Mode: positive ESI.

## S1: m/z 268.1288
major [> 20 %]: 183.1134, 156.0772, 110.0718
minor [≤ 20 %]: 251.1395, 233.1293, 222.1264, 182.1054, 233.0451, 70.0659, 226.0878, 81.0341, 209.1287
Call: Formula only (level 4): C12H17N3O4, [M+H]+. Retention 7.1 min.
Annotated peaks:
70.0659 C4H8N+
81.0341 C5H5O+
110.0718 C5H8N3+
156.0772 C6H10N3O2+
182.1054 C9H14N2O2+•
183.1134 C9H15N2O2+ (C3H3NO2 lost)
209.1287 C11H17N2O2+ (CHNO2 lost)

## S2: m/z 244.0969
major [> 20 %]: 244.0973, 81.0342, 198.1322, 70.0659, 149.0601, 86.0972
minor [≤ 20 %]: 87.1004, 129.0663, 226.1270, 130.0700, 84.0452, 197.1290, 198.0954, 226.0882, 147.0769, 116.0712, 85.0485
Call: Composition C14H14NO3+; not identified further. Estimated probability 0.98. Retention 7.1 min.
Annotated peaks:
70.0659 C4H8N+
81.0342 C5H5O+
84.0452 C4H6NO+
149.0601 C9H9O2+ (C5H5NO lost)
226.0882 C14H12NO2+ (H2O lost)
244.0973 precursor

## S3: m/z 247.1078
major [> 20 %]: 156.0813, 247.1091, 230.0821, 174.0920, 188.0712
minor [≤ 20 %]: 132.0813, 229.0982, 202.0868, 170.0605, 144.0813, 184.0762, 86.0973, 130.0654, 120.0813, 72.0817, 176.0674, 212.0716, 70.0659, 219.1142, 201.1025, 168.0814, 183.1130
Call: Composition C13H15N2O3+; not identified further. Estimated probability 1.00. Retention 7.1 min.
Annotated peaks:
70.0659 C4H8N+
72.0817 C4H10N+
120.0813 C8H10N+
130.0654 C9H8N+
132.0813 C9H10N+
144.0813 C10H10N+
156.0813 C11H10N+ (C2H5NO3 lost)
168.0814 C12H10N+ (CH5NO3 lost)
170.0605 C11H8NO+ (C2H7NO2 lost)
174.0920 C11H12NO+ (C2H3NO2 lost)
184.0762 C12H10NO+ (CH5NO2 lost)
188.0712 C11H10NO2+ (C2H5NO lost)
201.1025 C12H13N2O+ (CH2O2 lost)
202.0868 C12H12NO2+ (CH3NO lost)
212.0716 C13H10NO2+ (H2O + NH3 lost)
219.1142 C12H15N2O2+ (CO lost)
229.0982 C13H13N2O2+ (H2O lost)
230.0821 C13H12NO3+ (NH3 lost)
247.1091 precursor

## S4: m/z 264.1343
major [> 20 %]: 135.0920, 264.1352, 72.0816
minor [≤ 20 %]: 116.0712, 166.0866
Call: Best ion formula, uncertain: C13H18N3O3+. Estimated probability 0.59. Retention 7.1 min.
Annotated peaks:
72.0816 C4H10N+
116.0712 C5H10NO2+
135.0920 C8H11N2+
166.0866 C9H12NO2+ (C4H6N2O lost)
264.1352 precursor

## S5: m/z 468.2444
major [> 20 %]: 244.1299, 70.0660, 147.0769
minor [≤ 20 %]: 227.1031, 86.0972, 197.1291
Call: Composition C21H34N5O7+; not identified further. Class: Polypeptides. Estimated probability 1.00. Retention 7.2 min.
Annotated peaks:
70.0660 C4H8N+
86.0972 C5H12N+
147.0769 C5H11N2O3+
197.1291 C10H17N2O2+
227.1031 C10H15N2O4+
244.1299 C10H18N3O4+

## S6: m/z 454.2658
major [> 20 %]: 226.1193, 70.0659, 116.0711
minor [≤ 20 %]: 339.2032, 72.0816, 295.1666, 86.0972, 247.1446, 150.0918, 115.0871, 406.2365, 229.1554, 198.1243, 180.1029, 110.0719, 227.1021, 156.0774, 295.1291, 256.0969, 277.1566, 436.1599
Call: Likely formula C21H35N5O6 ([M+H]+, ion C21H36N5O6+). Class: Polypeptides. Estimated probability 1.00. Retention 7.2 min.
Annotated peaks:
70.0659 C4H8N+
72.0816 C4H10N+
86.0972 C5H12N+
110.0719 C5H8N3+
115.0871 C5H11N2O+
116.0711 C5H10NO2+
150.0918 C9H12NO+
156.0774 C6H10N3O2+
180.1029 C10H14NO2+
198.1243 C9H16N3O2+
226.1193 C10H16N3O3+
229.1554 C11H21N2O3+
247.1446 C14H19N2O2+
277.1566 C15H21N2O3+
295.1666 C15H23N2O4+
339.2032 C16H27N4O4+

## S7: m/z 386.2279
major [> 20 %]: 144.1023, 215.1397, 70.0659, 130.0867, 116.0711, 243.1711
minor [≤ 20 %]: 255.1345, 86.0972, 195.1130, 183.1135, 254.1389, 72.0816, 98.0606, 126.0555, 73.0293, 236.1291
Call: Likely formula C18H31N3O6 ([M+H]+, ion C18H32N3O6+). Class: Carboxylic acids and derivatives. Estimated probability 0.93. Retention 7.2 min.
Annotated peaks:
70.0659 C4H8N+
72.0816 C4H10N+
73.0293 C3H5O2+
86.0972 C5H12N+
98.0606 C5H8NO+
116.0711 C5H10NO2+
126.0555 C6H8NO2+
130.0867 C6H12NO2+
144.1023 C7H14NO2+
183.1135 C9H15N2O2+
195.1130 C10H15N2O2+
215.1397 C10H19N2O3+
236.1291 C13H18NO3+
243.1711 C12H23N2O3+
254.1389 C13H20NO4+
255.1345 C12H19N2O4+

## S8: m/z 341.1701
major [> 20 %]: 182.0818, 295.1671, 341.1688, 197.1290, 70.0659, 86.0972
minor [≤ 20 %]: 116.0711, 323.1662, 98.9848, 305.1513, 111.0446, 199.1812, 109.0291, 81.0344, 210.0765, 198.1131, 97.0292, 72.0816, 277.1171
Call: Composition C16H25N2O6+; not identified further. Estimated probability 0.98. Retention 7.2 min.
Annotated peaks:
70.0659 C4H8N+
72.0816 C4H10N+
81.0344 C5H5O+
86.0972 C5H12N+
97.0292 C5H5O2+
109.0291 C6H5O2+
111.0446 C6H7O2+
116.0711 C5H10NO2+
182.0818 C9H12NO3+
197.1290 C10H17N2O2+
198.1131 C10H16NO3+
210.0765 C10H12NO4+
295.1671 C15H23N2O4+ (CH2O2 lost)
305.1513 C16H21N2O4+ (2 H2O lost)
341.1688 precursor

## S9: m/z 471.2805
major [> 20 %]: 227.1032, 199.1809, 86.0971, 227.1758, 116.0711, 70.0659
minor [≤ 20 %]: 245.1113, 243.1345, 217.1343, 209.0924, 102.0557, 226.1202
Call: Likely formula C22H38N4O7 ([M+H]+, ion C22H39N4O7+). Estimated probability 0.98. Retention 7.2 min.
Annotated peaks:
70.0659 C4H8N+
86.0971 C5H12N+
102.0557 C4H8NO2+
116.0711 C5H10NO2+
199.1809 C11H23N2O+
209.0924 C10H13N2O3+
217.1343 C13H17N2O+
226.1202 C10H16N3O3+
227.1032 C10H15N2O4+
227.1758 C12H23N2O2+
243.1345 C11H19N2O4+
245.1113 C5H17N4O7+

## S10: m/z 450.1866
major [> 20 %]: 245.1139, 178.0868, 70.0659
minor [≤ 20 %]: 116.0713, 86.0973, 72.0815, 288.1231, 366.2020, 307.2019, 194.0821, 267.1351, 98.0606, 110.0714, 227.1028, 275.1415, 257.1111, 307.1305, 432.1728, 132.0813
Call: Likely formula C21H27N3O8 ([M+H]+, ion C21H28N3O8+). Estimated probability 0.98. Retention 7.2 min.
Annotated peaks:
70.0659 C4H8N+
72.0815 C4H10N+
86.0973 C5H12N+
98.0606 C5H8NO+
110.0714 C5H8N3+
116.0713 C5H10NO2+
132.0813 C9H10N+
178.0868 C10H12NO2+
194.0821 C10H12NO3+
227.1028 C10H15N2O4+
245.1139 C10H17N2O5+
267.1351 C13H19N2O4+
307.1305 C15H19N2O5+

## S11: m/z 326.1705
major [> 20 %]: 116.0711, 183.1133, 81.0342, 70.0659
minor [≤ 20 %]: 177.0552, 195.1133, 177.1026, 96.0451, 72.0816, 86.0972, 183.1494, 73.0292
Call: Formula only (level 4): ion C15H24N3O5+; adduct uncertain. Retention 7.2 min.
Annotated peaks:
70.0659 C4H8N+
72.0816 C4H10N+
73.0292 C3H5O2+
81.0342 C5H5O+
86.0972 C5H12N+
96.0451 C5H6NO+
116.0711 C5H10NO2+
177.0552 C10H9O3+
177.1026 C10H13N2O+
183.1133 C9H15N2O2+
183.1494 C10H19N2O+
195.1133 C10H15N2O2+

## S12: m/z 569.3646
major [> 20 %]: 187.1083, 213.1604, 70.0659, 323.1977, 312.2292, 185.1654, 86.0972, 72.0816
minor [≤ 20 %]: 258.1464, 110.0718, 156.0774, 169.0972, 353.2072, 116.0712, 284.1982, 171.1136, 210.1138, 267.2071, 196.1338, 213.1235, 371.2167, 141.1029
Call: Likely formula C27H48N6O7 ([M+H]+, ion C27H49N6O7+). Class: Polypeptides. Estimated probability 0.95. Retention 7.2 min.
Annotated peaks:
70.0659 C4H8N+
72.0816 C4H10N+
86.0972 C5H12N+
110.0718 C5H8N3+
116.0712 C5H10NO2+
141.1029 C7H13N2O+
156.0774 C6H10N3O2+
169.0972 C8H13N2O2+
171.1136 C8H15N2O2+
185.1654 C10H21N2O+
187.1083 C8H15N2O3+
196.1338 C11H18NO2+
210.1138 C11H16NO3+
213.1235 C10H17N2O3+
213.1604 C11H21N2O2+
258.1464 C11H20N3O4+
267.2071 C15H27N2O2+
284.1982 C14H26N3O3+
312.2292 C16H30N3O3+
323.1977 C17H27N2O4+

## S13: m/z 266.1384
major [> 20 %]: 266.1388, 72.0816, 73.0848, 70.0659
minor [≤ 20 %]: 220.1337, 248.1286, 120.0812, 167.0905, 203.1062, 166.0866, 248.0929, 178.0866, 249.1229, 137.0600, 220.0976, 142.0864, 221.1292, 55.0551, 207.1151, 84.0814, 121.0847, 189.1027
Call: Composition C14H20NO4+; not identified further. Class: Carboxylic acids and derivatives. Estimated probability 1.00. Retention 7.2 min.
Annotated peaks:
55.0551 C4H7+
70.0659 C4H8N+
72.0816 C4H10N+
84.0814 C5H10N+
120.0812 C8H10N+
137.0600 C8H9O2+
142.0864 C7H12NO2+
166.0866 C9H12NO2+
178.0866 C10H12NO2+ (C4H8O2 lost)
220.0976 C12H14NO3+ (C2H6O lost)
220.1337 C13H18NO2+ (CH2O2 lost)
248.1286 C14H18NO3+ (H2O lost)
266.1388 precursor

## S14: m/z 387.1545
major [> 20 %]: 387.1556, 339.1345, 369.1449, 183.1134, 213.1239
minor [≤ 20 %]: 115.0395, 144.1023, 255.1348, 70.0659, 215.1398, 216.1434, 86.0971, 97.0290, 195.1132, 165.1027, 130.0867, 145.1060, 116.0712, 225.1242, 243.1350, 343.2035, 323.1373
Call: Formula only (level 4): C20H22N2O6, [M+H]+. Retention 7.2 min.
Annotated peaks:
70.0659 C4H8N+
86.0971 C5H12N+
97.0290 C5H5O2+
115.0395 C5H7O3+
116.0712 C5H10NO2+
130.0867 C6H12NO2+
144.1023 C7H14NO2+
165.1027 C9H13N2O+
183.1134 C9H15N2O2+
195.1132 C10H15N2O2+
213.1239 C10H17N2O3+
225.1242 C11H17N2O3+
255.1348 C12H19N2O4+
339.1345 C19H19N2O4+ (CH4O2 lost)
369.1449 C20H21N2O5+ (H2O lost)
387.1556 precursor

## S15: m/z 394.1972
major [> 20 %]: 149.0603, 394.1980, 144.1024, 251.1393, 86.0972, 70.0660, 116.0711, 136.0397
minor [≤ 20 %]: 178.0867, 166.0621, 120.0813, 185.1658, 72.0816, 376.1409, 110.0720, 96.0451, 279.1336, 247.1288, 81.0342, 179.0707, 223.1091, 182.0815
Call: Likely formula C19H27N3O6 ([M+H]+, ion C19H28N3O6+). Estimated probability 0.93. Retention 7.2 min.
Annotated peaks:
70.0660 C4H8N+
72.0816 C4H10N+
81.0342 C5H5O+
86.0972 C5H12N+
96.0451 C5H6NO+
110.0720 C5H8N3+
116.0711 C5H10NO2+
120.0813 C8H10N+
136.0397 C7H6NO2+
144.1024 C7H14NO2+
149.0603 C9H9O2+
166.0621 C7H8N3O2+
178.0867 C10H12NO2+
179.0707 C10H11O3+
182.0815 C9H12NO3+
185.1658 C10H21N2O+
223.1091 C11H15N2O3+
251.1393 C13H19N2O3+
394.1980 precursor

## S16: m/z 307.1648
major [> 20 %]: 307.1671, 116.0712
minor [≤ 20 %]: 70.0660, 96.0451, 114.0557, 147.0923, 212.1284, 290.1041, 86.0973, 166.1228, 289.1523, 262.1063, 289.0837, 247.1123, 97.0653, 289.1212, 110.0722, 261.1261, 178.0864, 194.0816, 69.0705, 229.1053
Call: Composition C16H23N2O4+; not identified further. Class: Carboxylic acids and derivatives. Estimated probability 0.94. Retention 7.2 min.
Annotated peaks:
69.0705 C5H9+
70.0660 C4H8N+
86.0973 C5H12N+
96.0451 C5H6NO+
97.0653 C6H9O+
114.0557 C5H8NO2+
116.0712 C5H10NO2+
147.0923 C9H11N2+
166.1228 C10H16NO+
178.0864 C10H12NO2+
194.0816 C10H12NO3+
212.1284 C11H18NO3+ (C5H5NO lost)
307.1671 precursor

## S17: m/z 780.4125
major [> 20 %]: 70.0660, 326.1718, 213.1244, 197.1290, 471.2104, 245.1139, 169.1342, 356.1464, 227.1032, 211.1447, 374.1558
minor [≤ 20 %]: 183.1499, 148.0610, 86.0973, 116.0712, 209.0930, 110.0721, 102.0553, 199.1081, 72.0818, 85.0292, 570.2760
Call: Likely formula C36H57N7O12 ([M+H]+, ion C36H58N7O12+). Class: Polypeptides. Estimated probability 0.94. Retention 7.3 min.
Annotated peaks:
70.0660 C4H8N+
72.0818 C4H10N+
85.0292 C4H5O2+
86.0973 C5H12N+
102.0553 C4H8NO2+
110.0721 C5H8N3+
116.0712 C5H10NO2+
148.0610 C5H10NO4+
169.1342 C9H17N2O+
183.1499 C10H19N2O+
197.1290 C10H17N2O2+
199.1081 C9H15N2O3+
209.0930 C10H13N2O3+
211.1447 C11H19N2O2+
213.1244 C10H17N2O3+
227.1032 C10H15N2O4+
245.1139 C10H17N2O5+
326.1718 C15H24N3O5+
356.1464 C15H22N3O7+
374.1558 C27H20NO+
471.2104 C20H31N4O9+
570.2760 C20H40N7O12+

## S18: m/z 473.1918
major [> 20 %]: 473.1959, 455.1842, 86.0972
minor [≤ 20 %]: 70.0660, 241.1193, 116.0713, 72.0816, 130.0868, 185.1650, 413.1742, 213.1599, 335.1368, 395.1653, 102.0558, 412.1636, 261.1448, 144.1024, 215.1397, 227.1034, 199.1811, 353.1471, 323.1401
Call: Precursor ion composition C24H29N2O8+; no structure assigned. Retention 7.3 min.
Annotated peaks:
70.0660 C4H8N+
72.0816 C4H10N+
86.0972 C5H12N+
102.0558 C4H8NO2+
116.0713 C5H10NO2+
130.0868 C6H12NO2+
144.1024 C7H14NO2+
185.1650 C10H21N2O+
213.1599 C11H21N2O2+
215.1397 C10H19N2O3+
227.1034 C10H15N2O4+
241.1193 C11H17N2O4+
261.1448 C11H21N2O5+
323.1401 C19H19N2O3+
335.1368 C17H21NO6+•
353.1471 C17H23NO7+•
412.1636 C22H24N2O6+•
455.1842 C24H27N2O7+ (H2O lost)
473.1959 precursor

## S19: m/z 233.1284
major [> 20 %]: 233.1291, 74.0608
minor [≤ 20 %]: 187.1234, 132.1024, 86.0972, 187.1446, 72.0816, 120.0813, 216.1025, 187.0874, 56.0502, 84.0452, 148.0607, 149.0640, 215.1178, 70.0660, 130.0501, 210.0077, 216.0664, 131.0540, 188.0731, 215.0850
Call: Composition C13H17N2O2+; not identified further. Possibly formed in the source. Estimated probability 0.94. Retention 7.3 min.
Annotated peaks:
56.0502 C3H6N+
70.0660 C4H8N+
72.0816 C4H10N+
74.0608 C3H8NO+
84.0452 C4H6NO+
86.0972 C5H12N+
120.0813 C8H10N+
187.0874 C11H11N2O+ (C2H6O lost)
187.1234 C12H15N2+ (CH2O2 lost)
216.1025 C13H14NO2+ (NH3 lost)
233.1291 precursor

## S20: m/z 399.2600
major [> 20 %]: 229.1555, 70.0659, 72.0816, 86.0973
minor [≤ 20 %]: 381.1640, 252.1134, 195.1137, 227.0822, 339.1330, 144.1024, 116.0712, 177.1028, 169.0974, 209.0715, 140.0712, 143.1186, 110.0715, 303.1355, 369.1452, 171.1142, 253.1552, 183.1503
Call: Likely formula C19H34N4O5 ([M+H]+, ion C19H35N4O5+). Estimated probability 0.99. Retention 7.3 min.
Chance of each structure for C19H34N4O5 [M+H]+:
0.19 CCC(C)C(NC(=O)C1CCCN1C(=O)C(NC(=O)C(C)N)C(C)C)C(=O)O
0.05 CCC(C)C(NC(=O)C1CCCN1C(=O)C(C)NC(=O)C(N)C(C)C)C(=O)O (in silico)
0.76 something else
Annotated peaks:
70.0659 C4H8N+
72.0816 C4H10N+
86.0973 C5H12N+
110.0715 C5H8N3+
116.0712 C5H10NO2+
140.0712 C7H10NO2+
143.1186 C7H15N2O+
144.1024 C7H14NO2+
169.0974 C8H13N2O2+
171.1142 C8H15N2O2+
177.1028 C10H13N2O+
183.1503 C10H19N2O+
195.1137 C10H15N2O2+
209.0715 C13H9N2O+
229.1555 C11H21N2O3+
253.1552 C13H21N2O3+

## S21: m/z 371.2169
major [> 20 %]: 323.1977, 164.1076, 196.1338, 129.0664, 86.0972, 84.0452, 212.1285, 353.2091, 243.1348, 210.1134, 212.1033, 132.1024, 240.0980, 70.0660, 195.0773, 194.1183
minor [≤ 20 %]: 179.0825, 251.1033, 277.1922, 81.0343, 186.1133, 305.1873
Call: Composition C18H31N2O6+; not identified further. Estimated probability 0.99. Retention 7.3 min.
Annotated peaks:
70.0660 C4H8N+
81.0343 C5H5O+
84.0452 C4H6NO+
86.0972 C5H12N+
129.0664 C5H9N2O2+
132.1024 C6H14NO2+
164.1076 C10H14NO+
179.0825 C9H11N2O2+
186.1133 C9H16NO3+
194.1183 C11H16NO2+
195.0773 C9H11N2O3+
196.1338 C11H18NO2+
210.1134 C11H16NO3+
212.1285 C11H18NO3+
243.1348 C11H19N2O4+
277.1922 C16H25N2O2+ (C2H6O4 lost)
305.1873 C17H25N2O3+ (CH6O3 lost)
323.1977 C17H27N2O4+ (CH4O2 lost)
353.2091 C18H29N2O5+ (H2O lost)

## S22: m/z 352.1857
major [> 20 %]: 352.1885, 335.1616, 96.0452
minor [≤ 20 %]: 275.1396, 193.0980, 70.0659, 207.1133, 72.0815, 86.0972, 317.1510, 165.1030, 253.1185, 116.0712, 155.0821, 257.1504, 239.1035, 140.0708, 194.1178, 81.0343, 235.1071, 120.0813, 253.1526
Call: Best ion formula, uncertain: C17H26N3O5+. Estimated probability 0.56. Retention 7.3 min.
Annotated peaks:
70.0659 C4H8N+
72.0815 C4H10N+
81.0343 C5H5O+
86.0972 C5H12N+
96.0452 C5H6NO+
116.0712 C5H10NO2+
120.0813 C8H10N+
140.0708 C7H10NO2+
155.0821 C7H11N2O2+
165.1030 C9H13N2O+
193.0980 C10H13N2O2+
194.1178 C11H16NO2+
207.1133 C11H15N2O2+
239.1035 C11H15N2O4+
253.1185 C12H17N2O4+ (C5H9NO lost)
257.1504 C12H21N2O4+ (C5H5NO lost)
275.1396 C15H19N2O3+ (C2H7NO2 lost)
317.1510 C17H21N2O4+ (H2O + NH3 lost)
335.1616 C17H23N2O5+ (NH3 lost)
352.1885 precursor

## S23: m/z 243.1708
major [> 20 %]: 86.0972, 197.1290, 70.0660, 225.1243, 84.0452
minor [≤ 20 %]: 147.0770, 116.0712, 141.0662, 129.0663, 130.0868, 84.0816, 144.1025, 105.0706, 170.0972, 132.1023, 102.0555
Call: Composition C12H23N2O3+; not identified further. Class: Carboxylic acids and derivatives. Estimated probability 0.95. Retention 7.3 min.
Annotated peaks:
70.0660 C4H8N+
84.0452 C4H6NO+
84.0816 C5H10N+
86.0972 C5H12N+
102.0555 C4H8NO2+
105.0706 C8H9+
116.0712 C5H10NO2+
129.0663 C5H9N2O2+
130.0868 C6H12NO2+
132.1023 C6H14NO2+
141.0662 C6H9N2O2+
144.1025 C7H14NO2+ (C5H9NO lost)
147.0770 C5H11N2O3+ (C7H12 lost)
197.1290 C10H17N2O2+ (C2H6O lost)

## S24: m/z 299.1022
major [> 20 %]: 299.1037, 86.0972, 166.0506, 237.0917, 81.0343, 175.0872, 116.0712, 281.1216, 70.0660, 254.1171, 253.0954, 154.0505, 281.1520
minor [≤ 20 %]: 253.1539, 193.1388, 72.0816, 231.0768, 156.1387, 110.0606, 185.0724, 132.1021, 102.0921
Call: C16H15N2O4+ fits the precursor and fragments; [M+H]+ of C16H14N2O4. Structure not assigned. Retention 7.3 min.
Annotated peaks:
70.0660 C4H8N+
81.0343 C5H5O+
110.0606 C6H8NO+
154.0505 C7H8NO3+
166.0506 C8H8NO3+
175.0872 C10H11N2O+
185.0724 C11H9N2O+
231.0768 C12H11N2O3+ (C4H4O lost)
299.1037 precursor

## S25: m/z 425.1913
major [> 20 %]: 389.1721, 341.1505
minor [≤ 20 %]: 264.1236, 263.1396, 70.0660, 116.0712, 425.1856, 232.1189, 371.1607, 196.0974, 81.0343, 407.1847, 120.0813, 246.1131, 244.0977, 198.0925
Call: Likely formula C20H28N2O8 ([M+H]+, ion C20H29N2O8+). Class: Carboxylic acids and derivatives. Estimated probability 0.95. Retention 7.3 min.
Chance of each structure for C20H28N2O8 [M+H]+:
0.10 O=C(O)C(Cc1ccccc1)NC(=O)C1CCCN1CC(=O)C(O)C(O)C(O)CO (in silico)
0.09 O=C(O)C(Cc1ccccc1)NC(=O)C1CCCN1CC1(O)OC(CO)C(O)C1O (in silico)
0.81 something else
Annotated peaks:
70.0660 C4H8N+
81.0343 C5H5O+
116.0712 C5H10NO2+
120.0813 C8H10N+
196.0974 C10H14NO3+
198.0925 C13H12NO+
232.1189 C10H18NO5+
244.0977 C14H14NO3+
246.1131 C14H16NO3+
263.1396 C14H19N2O3+
264.1236 C14H18NO4+
341.1505 C19H21N2O4+ (CH8O4 lost)
371.1607 C20H23N2O5+ (3 H2O lost)
389.1721 C20H25N2O6+ (2 H2O lost)
407.1847 C20H27N2O7+ (H2O lost)

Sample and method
Source given for the study: cereal vinegar sediment (food)
Instrument: Q Exactive HF-X
Study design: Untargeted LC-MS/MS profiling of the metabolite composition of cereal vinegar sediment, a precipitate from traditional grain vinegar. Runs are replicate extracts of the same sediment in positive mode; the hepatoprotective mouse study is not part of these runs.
Method: positive mode, HSS T3, Q Exactive HF-X
Material: cereal vinegar sediment
Extract: 80% methanol
Study: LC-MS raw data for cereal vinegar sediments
